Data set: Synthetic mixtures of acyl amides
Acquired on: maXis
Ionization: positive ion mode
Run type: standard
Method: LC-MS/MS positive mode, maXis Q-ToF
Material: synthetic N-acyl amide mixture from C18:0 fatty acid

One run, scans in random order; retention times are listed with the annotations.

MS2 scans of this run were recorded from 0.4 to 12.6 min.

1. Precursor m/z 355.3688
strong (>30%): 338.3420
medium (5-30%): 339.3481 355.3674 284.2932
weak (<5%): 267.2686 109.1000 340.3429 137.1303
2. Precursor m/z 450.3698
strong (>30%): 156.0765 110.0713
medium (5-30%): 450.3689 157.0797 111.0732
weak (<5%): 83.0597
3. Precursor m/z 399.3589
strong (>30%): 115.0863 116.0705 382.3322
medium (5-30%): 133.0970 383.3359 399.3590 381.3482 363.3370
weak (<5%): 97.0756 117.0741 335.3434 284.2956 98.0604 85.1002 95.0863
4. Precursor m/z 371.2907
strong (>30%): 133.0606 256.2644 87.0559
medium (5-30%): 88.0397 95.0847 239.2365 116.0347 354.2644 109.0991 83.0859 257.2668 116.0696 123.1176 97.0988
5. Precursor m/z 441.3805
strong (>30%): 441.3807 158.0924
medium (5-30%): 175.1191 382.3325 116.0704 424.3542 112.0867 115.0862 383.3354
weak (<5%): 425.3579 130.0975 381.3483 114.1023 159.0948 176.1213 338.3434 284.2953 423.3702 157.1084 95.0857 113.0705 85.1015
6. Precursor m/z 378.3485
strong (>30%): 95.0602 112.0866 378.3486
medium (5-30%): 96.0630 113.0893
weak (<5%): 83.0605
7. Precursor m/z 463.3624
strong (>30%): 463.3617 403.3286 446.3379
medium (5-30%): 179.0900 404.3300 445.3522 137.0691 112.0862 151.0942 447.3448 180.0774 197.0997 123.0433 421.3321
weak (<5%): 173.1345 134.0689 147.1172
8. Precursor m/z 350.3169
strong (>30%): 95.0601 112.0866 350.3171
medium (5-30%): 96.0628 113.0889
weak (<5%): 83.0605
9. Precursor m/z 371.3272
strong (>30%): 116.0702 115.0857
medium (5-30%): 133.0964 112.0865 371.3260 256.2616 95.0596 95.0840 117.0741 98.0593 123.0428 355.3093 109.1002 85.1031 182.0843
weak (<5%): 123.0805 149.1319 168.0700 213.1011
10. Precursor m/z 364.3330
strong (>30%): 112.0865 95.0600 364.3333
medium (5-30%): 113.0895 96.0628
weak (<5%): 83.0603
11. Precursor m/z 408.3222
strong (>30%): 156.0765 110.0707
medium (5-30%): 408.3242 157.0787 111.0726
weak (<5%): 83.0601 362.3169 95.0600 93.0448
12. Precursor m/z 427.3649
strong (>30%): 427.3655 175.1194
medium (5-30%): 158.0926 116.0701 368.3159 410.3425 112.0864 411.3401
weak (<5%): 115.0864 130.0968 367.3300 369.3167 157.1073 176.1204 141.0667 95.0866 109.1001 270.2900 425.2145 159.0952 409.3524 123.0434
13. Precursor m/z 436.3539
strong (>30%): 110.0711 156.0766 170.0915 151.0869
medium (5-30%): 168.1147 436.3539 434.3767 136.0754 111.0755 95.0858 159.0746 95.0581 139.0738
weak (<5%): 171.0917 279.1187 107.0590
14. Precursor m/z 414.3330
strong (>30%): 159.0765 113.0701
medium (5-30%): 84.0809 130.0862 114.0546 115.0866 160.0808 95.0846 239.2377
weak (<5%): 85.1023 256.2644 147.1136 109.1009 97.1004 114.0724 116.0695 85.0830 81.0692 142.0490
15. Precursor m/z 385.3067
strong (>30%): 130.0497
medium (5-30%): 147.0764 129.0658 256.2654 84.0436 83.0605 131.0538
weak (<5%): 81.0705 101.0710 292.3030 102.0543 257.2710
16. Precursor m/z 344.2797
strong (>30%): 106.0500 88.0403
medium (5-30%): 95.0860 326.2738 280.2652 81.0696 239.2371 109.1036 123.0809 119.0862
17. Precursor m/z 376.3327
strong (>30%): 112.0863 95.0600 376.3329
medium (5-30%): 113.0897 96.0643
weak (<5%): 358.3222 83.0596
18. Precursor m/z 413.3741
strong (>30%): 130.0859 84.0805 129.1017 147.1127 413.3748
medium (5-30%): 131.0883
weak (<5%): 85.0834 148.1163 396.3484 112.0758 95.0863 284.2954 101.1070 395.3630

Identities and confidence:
1 (355.3688): C22H47N2O+; most likely C22H46N2O as [M+H]+. No structure assigned. Eluted at 426 s.
Peaks: 284.2932 C18H38NO+ (loss of C4H9N); 338.3420 C22H44NO+ (loss of NH3); 355.3674 C22H47N2O+ precursor
2 (450.3698): [M+H]+ of His-C20:0 (C26H47N3O3); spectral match. CCCCCCCCCCCCCCCCCCCC(=O)NC(Cc1ncc[nH]1)C(=O)O Branching and double-bond position are not determined by this spectrum. Eluted at 451 s.
Peaks: 83.0597 C4H7N2+; 110.0713 C5H8N3+; 156.0765 C6H10N3O2+; 450.3689 C26H48N3O3+ precursor
3 (399.3589): C23H47N2O3+; most likely C23H46N2O3 as [M+H]+. No structure assigned. Class: Carboxylic acids and derivatives. Eluted at 414 s.
Peaks: 115.0863 C5H11N2O+; 116.0705 C5H10NO2+; 133.0970 C5H13N2O2+; 363.3370 C23H43N2O+ (loss of 2 H2O); 399.3590 C23H47N2O3+ precursor
Structure candidates for C23H46N2O3 [M+H]+, most likely first: 5-amino-2-(octadecanoylamino)pentanoic acid, CCCCCCCCCCCCCCCCCC(=O)NC(CCCN)C(=O)O (0.30); not listed (0.70)
4 (371.2907): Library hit: CCCCCCCCCCCCCCCC(=O)NC(CC(N)=O)C(=O)O; C20H38N2O4; [M+H]+. Chain, branch and double-bond positions are not determined. Eluted at 447 s.
Peaks: 83.0859 C6H11+; 87.0559 C3H7N2O+; 88.0397 C3H6NO2+; 95.0847 C7H11+; 116.0347 C4H6NO3+; 133.0606 C4H9N2O3+; 239.2365 C16H31O+
5 (441.3805): Level 2: C24H48N4O3 | [M+H]+ | CCCCCCCCCCCCCCCCCC(=O)NC(CCCN=C(N)N)C(=O)O Chain isomers are possible. Eluted at 420 s.
Peaks: 85.1015 C6H13+; 95.0857 C7H11+; 112.0867 C5H10N3+; 113.0705 C5H9N2O+; 114.1023 C5H12N3+; 115.0862 C5H11N2O+; 116.0704 C5H10NO2+; 130.0975 C5H12N3O+; 157.1084 C6H13N4O+; 158.0924 C6H12N3O2+; 175.1191 C6H15N4O2+; 441.3807 C24H49N4O3+ precursor
6 (378.3485): C23H44N3O+; most likely C23H43N3O as [M+H]+. No structure assigned. Class: Fatty Acyls. Eluted at 429 s.
Peaks: 83.0605 C4H7N2+; 95.0602 C5H7N2+; 112.0866 C5H10N3+; 378.3486 C23H44N3O+ precursor
Structure candidates for C23H43N3O [M+H]+, most likely first: histamine-C18:0, CCCCCCCCCCCCCCCCCC(=O)NCCc1ncc[nH]1 (0.27); not listed (0.73)
7 (463.3624): Ion formula C24H48N4NaO3+; adduct and structure open. Eluted at 421 s.
Peaks: 112.0862 C5H10N3+; 134.0689 C5H9N3Na+; 137.0691 C5H10N2NaO+; 147.1172 C11H15+; 151.0942 C5H12N4Na+; 179.0900 C6H12N4NaO+; 197.0997 C6H14N4NaO2+; 403.3286 C23H44N2NaO2+ (loss of CH4N2O); 463.3617 C24H48N4NaO3+ precursor
8 (350.3169): Ion formula C21H40N3O+; adduct and structure open. Eluted at 397 s.
Peaks: 83.0605 C4H7N2+; 95.0601 C5H7N2+; 112.0866 C5H10N3+; 350.3171 C21H40N3O+ precursor
9 (371.3272): Ion formula C21H43N2O3+; adduct and structure open. Class: Carboxylic acids and derivatives. Eluted at 399 s.
Peaks: 95.0596 C5H7N2+; 98.0593 C5H8NO+; 109.1002 C8H13+; 115.0857 C5H11N2O+; 116.0702 C5H10NO2+; 123.0805 C8H11O+; 133.0964 C5H13N2O2+; 149.1319 C11H17+; 371.3260 C21H43N2O3+ precursor
10 (364.3330): C22H42N3O+; most likely C22H41N3O as [M+H]+. No structure assigned. Eluted at 414 s.
Peaks: 83.0603 C4H7N2+; 95.0600 C5H7N2+; 112.0865 C5H10N3+; 364.3333 C22H42N3O+ precursor
11 (408.3222): C23H42N3O3+; most likely C23H41N3O3 as [M+H]+. No structure assigned. Eluted at 403 s.
Peaks: 83.0601 C4H7N2+; 110.0707 C5H8N3+; 156.0765 C6H10N3O2+; 408.3242 C23H42N3O3+ precursor
Structure candidates for C23H41N3O3 [M+H]+, most likely first: CCCCCCCCCCCCCCCCC(=O)NC(Cc1ncc[nH]1)C(=O)O (0.25); 2-(heptadecanoylamino)-3-(1H-imidazol-5-yl)propanoic acid, CCCCCCCCCCCCCCCCC(=O)NC(Cc1cnc[nH]1)C(=O)O (in silico) (0.13); not listed (0.62)
12 (427.3649): C23H47N4O3+; most likely C23H46N4O3 as [M+H]+. No structure assigned. Eluted at 406 s.
Peaks: 109.1001 C8H13+; 112.0864 C5H10N3+; 115.0864 C5H11N2O+; 116.0701 C5H10NO2+; 130.0968 C5H12N3O+; 157.1073 C6H13N4O+; 158.0926 C6H12N3O2+; 175.1194 C6H15N4O2+; 270.2900 C16H36N3+; 367.3300 C22H43N2O2+ (loss of CH4N2O); 368.3159 C22H42NO3+ (loss of CH5N3); 409.3524 C23H45N4O2+ (loss of H2O); 427.3655 C23H47N4O3+ precursor
Structure candidates for C23H46N4O3 [M+H]+, most likely first: CCCCCCCCCCCCCCCCC(=O)NC(CCCNC(=N)N)C(=O)O (in silico) (0.12); not listed (0.88)
13 (436.3539): C25H46N3O3+; most likely C25H45N3O3 as [M+H]+. No structure assigned. Eluted at 435 s.
Peaks: 95.0858 C7H11+; 110.0711 C5H8N3+; 136.0754 C8H10NO+; 151.0869 C8H11N2O+; 156.0766 C6H10N3O2+; 170.0915 C7H12N3O2+; 171.0917 C11H11N2+; 436.3539 C25H46N3O3+ precursor
Structure candidates for C25H45N3O3 [M+H]+, most likely first: His-C19:0, CCCCCCCCCCCCCCCCCCC(=O)NC(Cc1ncc[nH]1)C(=O)O (0.30); 3-(1H-imidazol-5-yl)-2-(nonadecanoylamino)propanoic acid, CCCCCCCCCCCCCCCCCCC(=O)NC(Cc1cnc[nH]1)C(=O)O (in silico) (0.16); not listed (0.54)
14 (414.3330): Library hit: Citrulline-C16:0; C22H43N3O4; [M+H]+; CCCCCCCCCCCCCCCC(=O)NC(CCCNC(N)=O)C(=O)O. Chain, branch and double-bond positions are not determined. Eluted at 442 s.
Peaks: 81.0692 C6H9+; 95.0846 C7H11+; 97.1004 C7H13+; 109.1009 C8H13+; 113.0701 C5H9N2O+; 114.0546 C5H8NO2+; 115.0866 C5H11N2O+; 116.0695 C5H10NO2+; 142.0490 C6H8NO3+; 159.0765 C6H11N2O3+
15 (385.3067): [M+H]+, C21H40N2O4, CCCCCCCCCCCCCCCC(=O)NC(CCC(N)=O)C(=O)O, Gln-C16:0 [level 2] The spectrum does not place double bonds or branches. Eluted at 446 s.
Peaks: 81.0705 C6H9+; 83.0605 C4H7N2+; 84.0436 C4H6NO+; 101.0710 C4H9N2O+; 102.0543 C4H8NO2+; 129.0658 C5H9N2O2+; 130.0497 C5H8NO3+; 147.0764 C5H11N2O3+
16 (344.2797): Level 2: Ser-C16:0 | C19H37NO4 | [M+H]+ | CCCCCCCCCCCCCCCC(=O)NC(CO)C(=O)O The spectrum does not place double bonds or branches. Eluted at 460 s.
Peaks: 81.0696 C6H9+; 95.0860 C7H11+; 106.0500 C3H8NO3+; 239.2371 C16H31O+
17 (376.3327): C23H42N3O+; most likely C23H41N3O as [M+H]+. No structure assigned. Eluted at 402 s.
Peaks: 95.0600 C5H7N2+; 112.0863 C5H10N3+; 376.3329 C23H42N3O+ precursor
18 (413.3741): Level 2: Lys-C18:0 | C24H48N2O3 | [M+H]+ | CCCCCCCCCCCCCCCCCC(=O)NC(CCCCN)C(=O)O Chain isomers are possible. Eluted at 415 s.
Peaks: 84.0805 C5H10N+; 95.0863 C7H11+; 101.1070 C5H13N2+; 112.0758 C6H10NO+; 129.1017 C6H13N2O+; 130.0859 C6H12NO2+; 147.1127 C6H15N2O2+; 413.3748 C24H49N2O3+ precursor
